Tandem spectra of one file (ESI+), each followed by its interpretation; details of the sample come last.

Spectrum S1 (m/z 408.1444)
408.141(19) (C23H22NO6+ precursor) / 215.034(18) (C12H7O4+) / 206.117(74) (C12H16NO2+) / 203.035(26) (C11H7O4+) / 201.164(56) / 188.107(58) (C12H14NO+) / 178.123(24) (C11H16NO+) / 174.040(33) (C6H8NO5+) / 160.112(71) (C11H14N+) / 159.117(19) (C12H15+) / 145.101(31) (C11H13+) / 145.089(20) (C10H11N+•) / 138.055(100) (C7H8NO2+) / 132.081(24) (C9H10N+) / 128.034(17) (C5H6NO3+) / 117.070(28) (C9H9+) / 105.070(38) (C8H9+) / 91.055(22) (C7H7+)
Assignment: C23H22NO6+; most likely C23H21NO6 as [M+H]+. No structure assigned. Class: Piperidines. Confidence 0.75. CE 27.5.
Structure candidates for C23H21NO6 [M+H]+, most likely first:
- O=C(Cc1cc(=O)oc2cc(O)ccc12)N1CCC(C(=O)O)(c2ccccc2)CC1, p=43%
- O=C(COc1ccc2ccc(=O)oc2c1)N1CCC(C(=O)O)(c2ccccc2)CC1, p=3%
- none of these, p=54%

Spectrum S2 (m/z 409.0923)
409.092(4) (C22H17O8+ precursor) / 391.077(7) / 349.103(7) / 331.093(7) / 313.082(5) / 205.050(26) (C11H9O4+) / 187.039(100) (C11H7O3+) / 163.039(39) (C9H7O3+) / 161.060(6) (C10H9O2+) / 159.044(25) (C10H7O2+) / 147.044(4) / 143.049(19) (C10H7O+) / 135.044(7) (C8H7O2+) / 133.065(6) (C9H9O+) / 131.049(40) (C9H7O+) / 115.055(26) (C9H7+) / 107.050(11) (C7H7O+) / 105.070(5) (C8H9+)
Assignment: Composition C22H17O8+; not identified further. Confidence 0.96. CE 27.5.

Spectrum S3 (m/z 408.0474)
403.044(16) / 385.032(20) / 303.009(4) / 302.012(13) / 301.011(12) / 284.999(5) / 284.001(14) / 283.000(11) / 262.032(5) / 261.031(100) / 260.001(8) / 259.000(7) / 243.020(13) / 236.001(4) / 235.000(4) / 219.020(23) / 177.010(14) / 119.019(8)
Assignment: Not annotated. CE 27.5.

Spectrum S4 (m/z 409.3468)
409.347(67) (C29H45O+ precursor) / 205.159(57) (C14H21O+) / 203.180(100) (C15H23+) / 177.164(40) (C13H21+) / 175.148(25) (C13H19+) / 163.148(28) (C12H19+) / 149.133(42) (C11H17+) / 147.117(27) (C11H15+) / 133.101(32) (C10H13+) / 121.101(48) (C9H13+) / 119.086(35) (C9H11+) / 109.102(33) (C8H13+) / 107.086(66) (C8H11+) / 105.070(35) (C8H9+) / 95.086(72) (C7H11+) / 93.070(38) (C7H9+) / 81.071(34) (C6H9+) / 69.071(20) (C5H9+)
Assignment: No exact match. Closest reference: Katonic acid, CC1(C(=O)O)CCC2(C)CCC3(C)C(=CCC4C5(C)CCC(O)C(C)(C)C5CCC43C)C2C1 ([M+H-H2O]+ 439.3571), shifted by -30.0106 (-CH2O). (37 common, 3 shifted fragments) Ion formula C29H45O+. CE 27.5.

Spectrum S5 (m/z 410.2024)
258.048(4) / 230.089(5) / 145.122(100) (C8H17O2+) / 145.050(6) (C6H9O4+) / 127.112(25) (C8H15O+) / 127.039(13) (C6H7O3+) / 109.102(5) (C8H13+) / 109.029(6) (C6H5O2+) / 105.019(6) (C3H5O4+) / 99.044(5) (C5H7O2+) / 97.029(10) (C5H5O2+) / 87.008(9) (C3H3O3+) / 86.097(5) / 85.029(21) (C4H5O2+) / 81.034(9) (C5H5O+) / 71.050(12) (C4H7O+) / 70.066(7) / 69.034(9) (C4H5O+)
Assignment: C17H32NO10+; most likely C17H28O10 as [M+NH4]+. No structure assigned. Class: Saccharolipids. Confidence 0.97. CE 27.5.
Structure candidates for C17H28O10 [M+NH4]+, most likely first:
- CCCCCC(=O)CCOC1OC(COC(=O)CC(=O)O)C(O)C(O)C1O (in silico), p=21%
- none of these, p=79%

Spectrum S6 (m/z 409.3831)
409.383(65) (C30H49+ precursor) / 217.195(30) (C16H25+) / 191.180(49) (C14H23+) / 163.148(32) (C12H19+) / 161.133(27) (C12H17+) / 149.133(43) (C11H17+) / 135.117(36) (C10H15+) / 123.117(36) (C9H15+) / 121.102(52) (C9H13+) / 119.086(28) (C9H11+) / 109.102(80) (C8H13+) / 107.086(61) (C8H11+) / 105.070(24) (C8H9+) / 95.086(100) (C7H11+) / 93.071(41) (C7H9+) / 81.071(74) (C6H9+) / 69.071(31) (C5H9+) / 67.055(29) (C5H7+)
Assignment: Composition C30H49+; not identified further. Confidence 1.00. CE 27.5.

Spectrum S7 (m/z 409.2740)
409.274(36) (C27H37O3+ precursor) / 353.102(38) / 221.153(36) (C14H21O2+) / 175.112(27) (C12H15O+) / 157.101(19) (C12H13+) / 147.117(42) (C11H15+) / 145.101(35) (C11H13+) / 131.086(27) (C10H11+) / 121.102(20) (C9H13+) / 119.086(61) (C9H11+) / 107.086(27) (C8H11+) / 105.070(100) (C8H9+) / 95.086(25) (C7H11+) / 95.050(41) (C6H7O+) / 93.070(38) (C7H9+) / 91.055(32) (C7H7+) / 81.071(36) (C6H9+) / 79.055(28) (C6H7+)
Assignment: Composition C27H37O3+; not identified further. Confidence 0.99. CE 27.5.

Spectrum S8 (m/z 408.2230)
229.144(100) (C12H21O4+) / 211.134(10) (C12H19O3+) / 183.138(17) (C11H19O2+) / 165.128(53) (C11H17O+) / 147.117(66) (C11H15+) / 123.117(25) (C9H15+) / 121.102(18) (C9H13+) / 119.086(18) (C9H11+) / 107.086(11) (C8H11+) / 105.070(23) (C8H9+) / 95.086(9) (C7H11+) / 93.071(9) (C7H9+) / 91.055(14) (C7H7+) / 85.029(13) (C4H5O2+) / 81.071(47) (C6H9+) / 79.055(7) (C6H7+) / 69.071(7) (C5H9+) / 67.055(11) (C5H7+)
Assignment: C18H34NO9+; most likely C18H30O9 as [M+NH4]+. No structure assigned. Confidence 0.99. CE 27.5.

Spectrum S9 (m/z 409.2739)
409.274(62) (C27H37O3+ precursor) / 221.154(63) (C14H21O2+) / 175.112(24) (C12H15O+) / 165.091(36) (C10H13O2+) / 157.101(31) (C12H13+) / 151.075(19) (C9H11O2+) / 147.117(33) (C11H15+) / 147.081(21) (C10H11O+) / 145.101(46) (C11H13+) / 131.086(24) (C10H11+) / 119.086(59) (C9H11+) / 107.086(29) (C8H11+) / 105.070(100) (C8H9+) / 95.086(36) (C7H11+) / 95.050(42) (C6H7O+) / 93.070(52) (C7H9+) / 91.055(40) (C7H7+) / 81.071(31) (C6H9+)
Assignment: Composition C27H37O3+; not identified further. Confidence 0.99. CE 27.5.

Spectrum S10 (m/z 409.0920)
409.092(8) (C22H17O8+ precursor) / 391.082(8) (C22H15O7+ (H2O lost)) / 331.059(2) / 325.071(3) / 205.050(23) (C11H9O4+) / 188.043(2) / 187.039(100) (C11H7O3+) / 163.039(37) (C9H7O3+) / 161.060(7) (C10H9O2+) / 159.044(23) (C10H7O2+) / 147.044(4) / 143.049(19) (C10H7O+) / 135.044(7) (C8H7O2+) / 133.065(7) (C9H9O+) / 131.049(38) (C9H7O+) / 115.055(27) (C9H7+) / 107.050(12) (C7H7O+) / 105.070(5) (C8H9+)
Assignment: Composition C22H17O8+; not identified further. Confidence 0.96. CE 27.5.

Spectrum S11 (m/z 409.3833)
409.384(77) (C30H49+ precursor) / 191.180(31) (C14H23+) / 163.149(28) (C12H19+) / 149.133(43) (C11H17+) / 137.133(23) (C10H17+) / 135.117(38) (C10H15+) / 133.102(28) (C10H13+) / 123.117(36) (C9H15+) / 121.102(43) (C9H13+) / 119.086(24) (C9H11+) / 109.102(72) (C8H13+) / 107.086(49) (C8H11+) / 105.070(23) (C8H9+) / 95.086(100) (C7H11+) / 93.070(47) (C7H9+) / 81.071(70) (C6H9+) / 69.071(45) (C5H9+) / 67.055(32) (C5H7+)
Assignment: Composition C30H49+; not identified further. Confidence 1.00. CE 27.5.

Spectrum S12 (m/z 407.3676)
407.368(100) (C30H47+ precursor) / 159.117(35) (C12H15+) / 149.133(23) (C11H17+) / 145.101(25) (C11H13+) / 135.117(22) (C10H15+) / 133.101(22) (C10H13+) / 123.117(28) (C9H15+) / 121.101(30) (C9H13+) / 119.086(30) (C9H11+) / 113.000(22) / 109.102(58) (C8H13+) / 107.086(41) (C8H11+) / 105.070(29) (C8H9+) / 95.086(73) (C7H11+) / 93.071(30) (C7H9+) / 81.071(96) (C6H9+) / 69.071(50) (C5H9+) / 67.055(34) (C5H7+)
Assignment: Composition C30H47+; not identified further. Confidence 0.97. CE 27.5.

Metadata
Study organism: Ficus carica
Mass spectrometer: Q Exactive
Dataset: Reference metabolome of Ficus carica, several tissues, redundant spectra removed
